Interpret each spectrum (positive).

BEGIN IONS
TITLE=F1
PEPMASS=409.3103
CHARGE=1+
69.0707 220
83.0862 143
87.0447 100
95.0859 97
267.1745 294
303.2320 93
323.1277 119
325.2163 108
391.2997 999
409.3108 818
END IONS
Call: Composition C28H41O2+; not identified further. Retention time: 3318 s.
Fragment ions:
  409.3108 precursor
  391.2997 C28H39O+
  325.2163 C22H29O2+
  303.2320 C20H31O2+
  267.1745 C19H23O+
  95.0859 C7H11+
  87.0447 C4H7O2+
  83.0862 C6H11+
  69.0707 C5H9+

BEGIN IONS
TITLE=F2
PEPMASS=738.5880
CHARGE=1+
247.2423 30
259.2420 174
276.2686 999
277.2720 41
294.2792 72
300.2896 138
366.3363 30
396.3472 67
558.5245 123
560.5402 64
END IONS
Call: Likely formula C43H79NO8 ([M+H]+, ion C43H80NO8+). Likely class: Sphingolipids. Retention time: 3392 s.
Fragment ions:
  560.5402 C37H70NO2+
  558.5245 C37H68NO2+
  396.3472 C24H46NO3+
  300.2896 C18H38NO2+
  294.2792 C19H36NO+
  276.2686 C19H34N+
  259.2420 C19H31+

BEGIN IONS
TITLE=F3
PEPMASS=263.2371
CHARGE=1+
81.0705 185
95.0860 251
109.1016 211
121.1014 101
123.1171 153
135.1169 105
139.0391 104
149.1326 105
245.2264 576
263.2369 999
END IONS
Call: Composition C18H31O+; not identified further. Likely class: Fatty Acyls. Retention time: 3440 s.
Fragment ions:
  263.2369 precursor
  245.2264 C18H29+
  149.1326 C11H17+
  135.1169 C10H15+
  123.1171 C9H15+
  121.1014 C9H13+
  109.1016 C8H13+
  95.0860 C7H11+
  81.0705 C6H9+

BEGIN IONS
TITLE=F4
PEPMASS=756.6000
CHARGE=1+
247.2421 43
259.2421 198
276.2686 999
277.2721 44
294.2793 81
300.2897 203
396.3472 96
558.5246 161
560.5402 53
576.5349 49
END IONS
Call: Likely formula C43H81NO9 ([M+H]+, ion C43H82NO9+). Likely class: Sphingolipids. Retention time: 3453 s.
Fragment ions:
  576.5349 C37H70NO3+
  560.5402 C37H70NO2+
  558.5246 C37H68NO2+
  396.3472 C24H46NO3+
  300.2897 C18H38NO2+
  294.2793 C19H36NO+
  276.2686 C19H34N+
  259.2421 C19H31+
  247.2421 C18H31+

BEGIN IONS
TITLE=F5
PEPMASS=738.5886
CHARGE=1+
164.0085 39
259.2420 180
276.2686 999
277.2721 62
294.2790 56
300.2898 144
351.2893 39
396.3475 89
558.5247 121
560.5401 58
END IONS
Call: Likely formula C43H79NO8 ([M+H]+, ion C43H80NO8+). Likely class: Sphingolipids. Retention time: 3295 s.
Fragment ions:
  560.5401 C37H70NO2+
  558.5247 C37H68NO2+
  396.3475 C24H46NO3+
  300.2898 C18H38NO2+
  294.2790 C19H36NO+
  276.2686 C19H34N+
  259.2420 C19H31+

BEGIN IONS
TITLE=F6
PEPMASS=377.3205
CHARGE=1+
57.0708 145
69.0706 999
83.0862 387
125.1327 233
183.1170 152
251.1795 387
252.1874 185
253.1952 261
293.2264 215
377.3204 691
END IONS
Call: Composition C28H41+; not identified further. Likely class: Steroids and steroid derivatives. Retention time: 3440 s.
Fragment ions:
  377.3204 precursor
  293.2264 C22H29+
  253.1952 C19H25+
  252.1874 C19H24+•
  251.1795 C19H23+
  183.1170 C14H15+
  125.1327 C9H17+
  83.0862 C6H11+
  69.0706 C5H9+
  57.0708 C4H9+

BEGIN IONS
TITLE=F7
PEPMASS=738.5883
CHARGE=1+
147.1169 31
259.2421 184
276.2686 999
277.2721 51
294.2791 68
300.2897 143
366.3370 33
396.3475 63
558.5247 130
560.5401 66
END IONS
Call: Likely formula C43H79NO8 ([M+H]+, ion C43H80NO8+). Likely class: Sphingolipids. Retention time: 3359 s.
Fragment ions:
  560.5401 C37H70NO2+
  558.5247 C37H68NO2+
  396.3475 C24H46NO3+
  300.2897 C18H38NO2+
  294.2791 C19H36NO+
  276.2686 C19H34N+
  259.2421 C19H31+

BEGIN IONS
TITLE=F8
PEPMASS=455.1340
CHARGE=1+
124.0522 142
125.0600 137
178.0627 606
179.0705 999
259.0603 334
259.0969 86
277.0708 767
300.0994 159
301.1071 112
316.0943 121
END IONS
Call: Likely formula C24H22O9 ([M+H]+, ion C24H23O9+). Retention time: 3305 s.
Fragment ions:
  316.0943 C17H16O6+•
  301.1071 C17H17O5+
  300.0994 C17H16O5+•
  277.0708 C14H13O6+
  259.0969 C15H15O4+
  259.0603 C14H11O5+
  179.0705 C10H11O3+
  178.0627 C10H10O3+•
  125.0600 C7H9O2+
  124.0522 C7H8O2+•

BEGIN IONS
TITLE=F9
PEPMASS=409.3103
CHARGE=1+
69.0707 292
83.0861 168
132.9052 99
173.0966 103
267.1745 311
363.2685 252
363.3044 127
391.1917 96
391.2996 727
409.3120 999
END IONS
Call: Composition C28H41O2+; not identified further. Retention time: 3334 s.
Fragment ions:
  409.3120 precursor
  391.2996 C28H39O+
  363.3044 C27H39+
  363.2685 C26H35O+
  267.1745 C19H23O+
  173.0966 C12H13O+
  83.0861 C6H11+
  69.0707 C5H9+

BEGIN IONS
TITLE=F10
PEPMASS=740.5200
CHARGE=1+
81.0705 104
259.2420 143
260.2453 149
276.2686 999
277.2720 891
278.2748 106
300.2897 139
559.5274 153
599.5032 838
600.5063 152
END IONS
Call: phosphatidylethanolamine; PE 36:4; C41H74NO8P; [M+H]+. Only the total of carbons and double bonds is known. Retention time: 3340 s.
Fragment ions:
  599.5032 C39H67O4+
  300.2897 C18H38NO2+
  276.2686 C19H34N+
  259.2420 C19H31+
  81.0705 C6H9+

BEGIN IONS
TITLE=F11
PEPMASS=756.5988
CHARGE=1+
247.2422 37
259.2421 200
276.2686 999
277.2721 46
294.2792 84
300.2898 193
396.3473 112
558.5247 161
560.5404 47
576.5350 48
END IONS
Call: Likely formula C43H81NO9 ([M+H]+, ion C43H82NO9+). Likely class: Sphingolipids. Retention time: 3436 s.
Fragment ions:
  576.5350 C37H70NO3+
  560.5404 C37H70NO2+
  558.5247 C37H68NO2+
  396.3473 C24H46NO3+
  300.2898 C18H38NO2+
  294.2792 C19H36NO+
  276.2686 C19H34N+
  259.2421 C19H31+

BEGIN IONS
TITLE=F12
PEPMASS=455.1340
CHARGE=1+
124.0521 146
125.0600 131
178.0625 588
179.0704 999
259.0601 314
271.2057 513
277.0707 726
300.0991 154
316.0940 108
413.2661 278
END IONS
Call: Composition C24H23O9+; not identified further. Retention time: 3338 s.
Fragment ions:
  316.0940 C17H16O6+•
  300.0991 C17H16O5+•
  277.0707 C14H13O6+
  259.0601 C14H11O5+
  179.0704 C10H11O3+
  178.0625 C10H10O3+•
  125.0600 C7H9O2+
  124.0521 C7H8O2+•

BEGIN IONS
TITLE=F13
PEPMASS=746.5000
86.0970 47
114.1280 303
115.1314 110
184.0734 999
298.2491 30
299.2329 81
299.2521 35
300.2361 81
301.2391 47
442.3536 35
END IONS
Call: Unknown. Retention time: 3371 s.

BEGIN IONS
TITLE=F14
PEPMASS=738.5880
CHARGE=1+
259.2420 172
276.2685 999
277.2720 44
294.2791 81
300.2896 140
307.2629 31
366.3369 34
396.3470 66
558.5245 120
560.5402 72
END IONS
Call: Likely formula C43H79NO8 ([M+H]+, ion C43H80NO8+). Likely class: Sphingolipids. Retention time: 3408 s.
Fragment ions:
  560.5402 C37H70NO2+
  558.5245 C37H68NO2+
  396.3470 C24H46NO3+
  300.2896 C18H38NO2+
  294.2791 C19H36NO+
  276.2685 C19H34N+
  259.2420 C19H31+

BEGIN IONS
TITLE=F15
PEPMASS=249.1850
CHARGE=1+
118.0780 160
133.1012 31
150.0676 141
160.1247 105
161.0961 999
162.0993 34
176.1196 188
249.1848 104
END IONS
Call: Composition C16H25O2+; not identified further. Retention time: 3323 s.
Fragment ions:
  249.1848 precursor
  176.1196 C12H16O+•
  161.0961 C11H13O+
  160.1247 C12H16+•
  150.0676 C9H10O2+•
  118.0780 C9H10+•

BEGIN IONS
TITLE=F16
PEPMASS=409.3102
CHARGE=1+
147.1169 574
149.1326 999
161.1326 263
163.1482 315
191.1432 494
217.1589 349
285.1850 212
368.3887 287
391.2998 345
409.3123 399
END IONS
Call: Composition C28H41O2+; not identified further. Retention time: 3419 s.
Fragment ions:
  409.3123 precursor
  391.2998 C28H39O+
  285.1850 C19H25O2+
  217.1589 C15H21O+
  191.1432 C13H19O+
  163.1482 C12H19+
  161.1326 C12H17+
  149.1326 C11H17+
  147.1169 C11H15+

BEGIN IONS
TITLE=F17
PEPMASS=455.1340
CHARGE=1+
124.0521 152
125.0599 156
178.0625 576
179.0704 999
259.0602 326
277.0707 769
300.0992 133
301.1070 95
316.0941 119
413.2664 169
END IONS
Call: Likely formula C24H22O9 ([M+H]+, ion C24H23O9+). Retention time: 3322 s.
Fragment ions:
  316.0941 C17H16O6+•
  301.1070 C17H17O5+
  300.0992 C17H16O5+•
  277.0707 C14H13O6+
  259.0602 C14H11O5+
  179.0704 C10H11O3+
  178.0625 C10H10O3+•
  125.0599 C7H9O2+
  124.0521 C7H8O2+•

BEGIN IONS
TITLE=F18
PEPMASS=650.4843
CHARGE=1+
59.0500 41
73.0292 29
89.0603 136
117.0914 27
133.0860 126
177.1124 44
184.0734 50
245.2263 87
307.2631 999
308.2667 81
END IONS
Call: Likely formula C34H64O10 ([M+NH4]+, ion C34H68NO10+). Likely class: Fatty Acyls. Retention time: 3449 s.
Candidates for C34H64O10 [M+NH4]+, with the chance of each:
  CCCCCC=CCC=CCCCCCCCC(=O)OCCOCCOCCOCCOCCOCCOCCOCCO (in silico): 0.20
  not listed: 0.80
Fragment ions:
  307.2631 C20H35O2+
  245.2263 C18H29+
  59.0500 C3H7O+

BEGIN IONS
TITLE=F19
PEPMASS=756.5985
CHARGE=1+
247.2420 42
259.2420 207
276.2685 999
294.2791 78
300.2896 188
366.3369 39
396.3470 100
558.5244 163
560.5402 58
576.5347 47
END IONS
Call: Likely formula C43H81NO9 ([M+H]+, ion C43H82NO9+). Likely class: Sphingolipids. Retention time: 3388 s.
Fragment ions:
  576.5347 C37H70NO3+
  560.5402 C37H70NO2+
  558.5244 C37H68NO2+
  396.3470 C24H46NO3+
  300.2896 C18H38NO2+
  294.2791 C19H36NO+
  276.2685 C19H34N+
  259.2420 C19H31+
  247.2420 C18H31+

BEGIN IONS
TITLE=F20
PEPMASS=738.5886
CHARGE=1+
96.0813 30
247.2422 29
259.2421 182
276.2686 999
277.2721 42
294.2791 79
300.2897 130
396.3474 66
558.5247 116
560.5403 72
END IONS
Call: Likely formula C43H79NO8 ([M+H]+, ion C43H80NO8+). Likely class: Sphingolipids. Retention time: 3311 s.
Fragment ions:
  560.5403 C37H70NO2+
  558.5247 C37H68NO2+
  396.3474 C24H46NO3+
  300.2897 C18H38NO2+
  294.2791 C19H36NO+
  276.2686 C19H34N+
  259.2421 C19H31+

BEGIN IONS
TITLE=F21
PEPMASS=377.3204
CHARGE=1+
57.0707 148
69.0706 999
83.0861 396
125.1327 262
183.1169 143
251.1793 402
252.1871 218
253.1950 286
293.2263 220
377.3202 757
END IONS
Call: Composition C28H41+; not identified further. Likely class: Steroids and steroid derivatives. Retention time: 3424 s.
Fragment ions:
  377.3202 precursor
  293.2263 C22H29+
  253.1950 C19H25+
  252.1871 C19H24+•
  251.1793 C19H23+
  183.1169 C14H15+
  125.1327 C9H17+
  83.0861 C6H11+
  69.0706 C5H9+
  57.0707 C4H9+

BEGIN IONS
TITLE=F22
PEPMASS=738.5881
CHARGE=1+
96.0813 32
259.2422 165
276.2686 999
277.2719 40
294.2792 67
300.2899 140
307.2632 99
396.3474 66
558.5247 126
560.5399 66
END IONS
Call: Likely formula C43H79NO8 ([M+H]+, ion C43H80NO8+). Likely class: Sphingolipids. Retention time: 3442 s.
Fragment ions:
  560.5399 C37H70NO2+
  558.5247 C37H68NO2+
  396.3474 C24H46NO3+
  307.2632 C20H35O2+
  300.2899 C18H38NO2+
  294.2792 C19H36NO+
  276.2686 C19H34N+
  259.2422 C19H31+

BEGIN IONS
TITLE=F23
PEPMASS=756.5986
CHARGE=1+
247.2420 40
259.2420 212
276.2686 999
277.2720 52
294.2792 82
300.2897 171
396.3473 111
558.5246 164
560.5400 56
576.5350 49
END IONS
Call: Likely formula C43H81NO9 ([M+H]+, ion C43H82NO9+). Likely class: Sphingolipids. Retention time: 3420 s.
Fragment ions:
  576.5350 C37H70NO3+
  560.5400 C37H70NO2+
  558.5246 C37H68NO2+
  396.3473 C24H46NO3+
  300.2897 C18H38NO2+
  294.2792 C19H36NO+
  276.2686 C19H34N+
  259.2420 C19H31+
  247.2420 C18H31+

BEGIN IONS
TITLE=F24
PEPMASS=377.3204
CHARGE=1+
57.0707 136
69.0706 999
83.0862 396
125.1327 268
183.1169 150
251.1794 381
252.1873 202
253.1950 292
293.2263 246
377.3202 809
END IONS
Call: Composition C28H41+; not identified further. Likely class: Steroids and steroid derivatives. Retention time: 3391 s.
Fragment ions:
  377.3202 precursor
  293.2263 C22H29+
  253.1950 C19H25+
  252.1873 C19H24+•
  251.1794 C19H23+
  183.1169 C14H15+
  125.1327 C9H17+
  83.0862 C6H11+
  69.0706 C5H9+
  57.0707 C4H9+

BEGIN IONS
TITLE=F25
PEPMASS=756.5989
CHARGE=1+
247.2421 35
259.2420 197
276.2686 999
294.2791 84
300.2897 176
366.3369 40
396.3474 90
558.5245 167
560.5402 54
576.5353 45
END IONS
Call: Likely formula C43H81NO9 ([M+H]+, ion C43H82NO9+). Likely class: Sphingolipids. Retention time: 3356 s.
Fragment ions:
  576.5353 C37H70NO3+
  560.5402 C37H70NO2+
  558.5245 C37H68NO2+
  396.3474 C24H46NO3+
  366.3369 C23H44NO2+
  300.2897 C18H38NO2+
  294.2791 C19H36NO+
  276.2686 C19H34N+
  259.2420 C19H31+

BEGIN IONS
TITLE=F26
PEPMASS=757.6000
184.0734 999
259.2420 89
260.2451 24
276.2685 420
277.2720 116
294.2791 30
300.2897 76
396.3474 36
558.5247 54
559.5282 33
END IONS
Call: Unknown. Retention time: 3302 s.

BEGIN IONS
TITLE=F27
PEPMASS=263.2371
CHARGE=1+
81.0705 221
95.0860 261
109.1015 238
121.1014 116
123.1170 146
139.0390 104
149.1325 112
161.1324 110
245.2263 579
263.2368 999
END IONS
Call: Composition C18H31O+; not identified further. Likely class: Fatty Acyls. Retention time: 3405 s.
Fragment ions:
  263.2368 precursor
  245.2263 C18H29+
  161.1324 C12H17+
  149.1325 C11H17+
  123.1170 C9H15+
  121.1014 C9H13+
  109.1015 C8H13+
  95.0860 C7H11+
  81.0705 C6H9+

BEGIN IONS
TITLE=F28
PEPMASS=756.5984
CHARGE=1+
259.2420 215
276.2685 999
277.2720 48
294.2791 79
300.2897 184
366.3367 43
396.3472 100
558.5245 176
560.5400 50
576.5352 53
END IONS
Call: Likely formula C43H81NO9 ([M+H]+, ion C43H82NO9+). Likely class: Sphingolipids. Retention time: 3372 s.
Fragment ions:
  576.5352 C37H70NO3+
  560.5400 C37H70NO2+
  558.5245 C37H68NO2+
  396.3472 C24H46NO3+
  366.3367 C23H44NO2+
  300.2897 C18H38NO2+
  294.2791 C19H36NO+
  276.2685 C19H34N+
  259.2420 C19H31+

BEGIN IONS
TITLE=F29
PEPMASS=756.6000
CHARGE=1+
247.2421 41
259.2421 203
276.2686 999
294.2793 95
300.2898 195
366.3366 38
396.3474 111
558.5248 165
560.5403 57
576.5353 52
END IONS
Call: Likely formula C43H81NO9 ([M+H]+, ion C43H82NO9+). Likely class: Sphingolipids. Retention time: 3323 s.
Fragment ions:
  576.5353 C37H70NO3+
  560.5403 C37H70NO2+
  558.5248 C37H68NO2+
  396.3474 C24H46NO3+
  300.2898 C18H38NO2+
  294.2793 C19H36NO+
  276.2686 C19H34N+
  259.2421 C19H31+
  247.2421 C18H31+

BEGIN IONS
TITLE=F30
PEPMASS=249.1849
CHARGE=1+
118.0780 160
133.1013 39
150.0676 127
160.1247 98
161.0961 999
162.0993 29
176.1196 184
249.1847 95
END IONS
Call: Composition C16H25O2+; not identified further. Retention time: 3370 s.
Fragment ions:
  249.1847 precursor
  176.1196 C12H16O+•
  161.0961 C11H13O+
  150.0676 C9H10O2+•
  118.0780 C9H10+•

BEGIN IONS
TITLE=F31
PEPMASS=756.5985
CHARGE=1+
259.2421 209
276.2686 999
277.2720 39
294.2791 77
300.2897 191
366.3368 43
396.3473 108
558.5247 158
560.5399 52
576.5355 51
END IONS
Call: Likely formula C43H81NO9 ([M+H]+, ion C43H82NO9+). Likely class: Sphingolipids. Retention time: 3404 s.
Fragment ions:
  576.5355 C37H70NO3+
  560.5399 C37H70NO2+
  558.5247 C37H68NO2+
  396.3473 C24H46NO3+
  366.3368 C23H44NO2+
  300.2897 C18H38NO2+
  294.2791 C19H36NO+
  276.2686 C19H34N+
  259.2421 C19H31+

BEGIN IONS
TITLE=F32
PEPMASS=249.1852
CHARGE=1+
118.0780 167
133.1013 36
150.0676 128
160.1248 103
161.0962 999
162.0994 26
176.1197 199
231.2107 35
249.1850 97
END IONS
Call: Composition C16H25O2+; not identified further. Retention time: 3305 s.
Fragment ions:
  249.1850 precursor
  176.1197 C12H16O+•
  161.0962 C11H13O+
  160.1248 C12H16+•
  150.0676 C9H10O2+•
  118.0780 C9H10+•

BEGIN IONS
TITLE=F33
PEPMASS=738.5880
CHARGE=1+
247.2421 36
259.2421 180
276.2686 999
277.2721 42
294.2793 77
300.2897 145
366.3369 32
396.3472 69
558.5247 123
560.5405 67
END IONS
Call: Likely formula C43H79NO8 ([M+H]+, ion C43H80NO8+). Likely class: Sphingolipids. Retention time: 3344 s.
Fragment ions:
  560.5405 C37H70NO2+
  558.5247 C37H68NO2+
  396.3472 C24H46NO3+
  300.2897 C18H38NO2+
  294.2793 C19H36NO+
  276.2686 C19H34N+
  259.2421 C19H31+

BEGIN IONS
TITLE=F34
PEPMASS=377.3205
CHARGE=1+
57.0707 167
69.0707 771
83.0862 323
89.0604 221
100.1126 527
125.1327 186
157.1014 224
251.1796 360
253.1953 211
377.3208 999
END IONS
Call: Composition C28H41+; not identified further. Likely class: Steroids and steroid derivatives. Retention time: 3309 s.
Candidates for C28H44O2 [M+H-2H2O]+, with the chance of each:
  CC(C)C(C)C=CC(C)C1CC=C2C3=C(CCC21C)C1(C)CCC(O)CC1(O)CC3 (in silico): 0.09
  5,6-Epoxyergosterol, CC(C)C(C)C=CC(C)C1CCC2C3=CC4OC45CC(O)CCC5(C)C3CCC21C: 0.07
  CC(C)C(C)C=CC(C)C1CCC2C3=CC(O)C4CC(O)CCC4(C)C3=CCC21C (in silico): 0.03
  not listed: 0.81
Fragment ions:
  377.3208 precursor
  253.1953 C19H25+
  251.1796 C19H23+
  157.1014 C12H13+
  125.1327 C9H17+
  83.0862 C6H11+
  69.0707 C5H9+
  57.0707 C4H9+

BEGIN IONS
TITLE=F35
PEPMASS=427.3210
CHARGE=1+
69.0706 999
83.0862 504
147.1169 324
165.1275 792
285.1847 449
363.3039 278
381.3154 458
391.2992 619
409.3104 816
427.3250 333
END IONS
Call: Composition C28H43O3+; not identified further. Retention time: 3424 s.
Fragment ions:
  427.3250 precursor
  409.3104 C28H41O2+
  391.2992 C28H39O+
  381.3154 C27H41O+
  363.3039 C27H39+
  285.1847 C19H25O2+
  165.1275 C11H17O+
  147.1169 C11H15+
  83.0862 C6H11+
  69.0706 C5H9+

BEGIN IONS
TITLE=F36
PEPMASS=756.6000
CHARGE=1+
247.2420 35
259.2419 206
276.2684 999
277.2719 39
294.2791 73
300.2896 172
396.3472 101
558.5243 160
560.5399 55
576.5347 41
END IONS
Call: Likely formula C43H81NO9 ([M+H]+, ion C43H82NO9+). Likely class: Sphingolipids. Retention time: 3339 s.
Fragment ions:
  576.5347 C37H70NO3+
  560.5399 C37H70NO2+
  558.5243 C37H68NO2+
  396.3472 C24H46NO3+
  300.2896 C18H38NO2+
  294.2791 C19H36NO+
  276.2684 C19H34N+
  259.2419 C19H31+

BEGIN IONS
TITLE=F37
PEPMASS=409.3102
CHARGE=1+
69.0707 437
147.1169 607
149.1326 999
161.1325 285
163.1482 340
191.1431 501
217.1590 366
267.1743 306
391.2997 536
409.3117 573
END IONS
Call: Composition C28H41O2+; not identified further. Retention time: 3403 s.
Fragment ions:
  409.3117 precursor
  391.2997 C28H39O+
  267.1743 C19H23O+
  217.1590 C15H21O+
  191.1431 C13H19O+
  163.1482 C12H19+
  161.1325 C12H17+
  149.1326 C11H17+
  147.1169 C11H15+
  69.0707 C5H9+

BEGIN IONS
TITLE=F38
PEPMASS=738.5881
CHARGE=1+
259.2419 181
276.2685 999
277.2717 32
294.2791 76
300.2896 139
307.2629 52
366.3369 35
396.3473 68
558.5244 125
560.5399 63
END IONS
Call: Likely formula C43H79NO8 ([M+H]+, ion C43H80NO8+). Likely class: Sphingolipids. Retention time: 3425 s.
Fragment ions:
  560.5399 C37H70NO2+
  558.5244 C37H68NO2+
  396.3473 C24H46NO3+
  307.2629 C20H35O2+
  300.2896 C18H38NO2+
  294.2791 C19H36NO+
  276.2685 C19H34N+
  259.2419 C19H31+

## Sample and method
Sample origin: Aspergillus nidulans
Instrument: Q Exactive
Preparation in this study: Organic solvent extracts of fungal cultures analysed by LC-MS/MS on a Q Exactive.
Genotype: rpdA knockdown
Strain: FGSC A4
Extract: organic solvent extract
Data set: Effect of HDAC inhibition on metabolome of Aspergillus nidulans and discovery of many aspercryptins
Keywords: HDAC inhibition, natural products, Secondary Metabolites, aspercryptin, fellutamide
